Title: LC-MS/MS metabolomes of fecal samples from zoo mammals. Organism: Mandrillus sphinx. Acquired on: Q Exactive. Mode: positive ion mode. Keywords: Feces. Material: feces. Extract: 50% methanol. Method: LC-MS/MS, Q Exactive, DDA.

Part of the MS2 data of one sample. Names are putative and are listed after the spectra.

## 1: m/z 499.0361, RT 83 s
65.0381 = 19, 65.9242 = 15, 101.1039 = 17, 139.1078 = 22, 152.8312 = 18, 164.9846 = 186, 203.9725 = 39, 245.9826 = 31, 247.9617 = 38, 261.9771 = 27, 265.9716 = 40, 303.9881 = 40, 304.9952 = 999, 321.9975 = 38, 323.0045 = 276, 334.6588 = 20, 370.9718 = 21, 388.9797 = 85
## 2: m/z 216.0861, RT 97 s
57.0339 = 14, 70.0651 = 17, 96.0443 = 380 [C5H6NO+], 124.0756 = 24, 126.0549 = 132 [C6H8NO2+ (C3H6O3 lost)], 130.0499 = 22, 133.9269 = 29, 142.0498 = 424 [C6H8NO3+ (C3H6O2 lost)], 146.9736 = 25, 151.9373 = 38, 152.0705 = 135 [C8H10NO2+ (CH2O2 + H2O lost)], 154.0498 = 375 [C7H8NO3+ (C2H6O2 lost)], 168.0654 = 30, 170.0810 = 43 [C8H12NO3+ (CH2O2 lost)], 173.0096 = 23, 179.0815 = 19, 180.0655 = 96 [C9H10NO3+ (2 H2O lost)], 182.0154 = 14, 187.0079 = 18, 196.0123 = 24, 197.0917 = 14, 198.0759 = 999 [C9H12NO4+ (H2O lost)], 216.0866 = 102 [C9H14NO5+ (precursor)]
## 3: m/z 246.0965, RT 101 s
86.0965 = 26, 98.0603 = 27, 128.0708 = 59 [C6H10NO2+], 129.1025 = 81, 138.0552 = 27, 143.0578 = 73, 154.0863 = 98 [C8H12NO2+ (C2H4O4 lost)], 156.0656 = 190 [C7H10NO3+ (C3H6O3 lost)], 160.9796 = 80, 164.9845 = 140, 170.0812 = 34, 182.0812 = 264 [C9H12NO3+ (CH2O2 + H2O lost)], 182.1176 = 154, 184.0603 = 298 [C8H10NO4+ (C2H6O2 lost)], 184.0967 = 25, 188.9244 = 133, 196.9295 = 79, 200.0917 = 999 [C9H14NO4+ (CH2O2 lost)], 200.1279 = 639, 202.0713 = 108 [C8H12NO5+ (C2H4O lost)], 204.9687 = 35, 205.0382 = 31, 214.9393 = 146, 222.0142 = 37, 228.0230 = 25, 228.0865 = 226 [C10H14NO5+ (H2O lost)], 228.1222 = 31, 246.0976 = 606 [C10H16NO6+ (precursor)]
## 4: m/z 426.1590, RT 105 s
60.9068 = 19, 97.0283 = 28, 102.0551 = 105 [C4H8NO2+], 127.0392 = 23, 130.0498 = 37, 144.0655 = 31, 164.0705 = 48 [C9H10NO2+], 198.0767 = 46 [C9H12NO4+], 228.0864 = 141 [C10H14NO5+], 244.0818 = 31, 246.0969 = 466 [C10H16NO6+], 246.1207 = 37, 250.9214 = 23, 302.0871 = 38, 319.6895 = 25, 342.1167 = 96, 348.9547 = 27, 354.1168 = 29, 362.1460 = 26, 372.1282 = 171 [C16H22NO9+ (3 H2O lost)], 390.1389 = 999 [C16H24NO10+ (2 H2O lost)], 408.1504 = 334 [C16H26NO11+ (H2O lost)]
## 5: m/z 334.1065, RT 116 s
176.0499 = 90, 204.0446 = 11, 214.0654 = 260, 222.0549 = 22, 232.0760 = 35, 235.0265 = 51, 236.0284 = 22, 242.0601 = 66, 260.0708 = 999 [C17H10NO2+ (C3H6O2 lost)], 278.0814 = 311 [C17H12NO3+ (C3H4O lost)], 286.0870 = 70 [C19H12NO2+ (CH4O2 lost)], 298.0871 = 34, 334.1071 = 130 [C20H16NO4+ (precursor)]

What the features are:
1 (499.0361): No confident match or formula.
2 (216.0861): Ion C9H14NO5+, likely [M+H]+ of C9H13NO5; structure open.
Structure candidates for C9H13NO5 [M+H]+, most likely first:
  O=C1C2CCC(O2)C(=O)N1CC(O)CO: 38%
  O=C1C2CCC(O2)C(=O)N1C(CO)CO: 7%
  CC1CC(=O)N(C(C(=O)O)C(C)O)C1=O: 4%
  none of these: 51%
3 (246.0965): Ion C10H16NO6+, likely [M+H]+ of C10H15NO6; structure open. Class: Carboxylic acids and derivatives.
4 (426.1590): Composition C16H28NO12+; not identified further.
5 (334.1065): Level 4: C20H16NO4+.
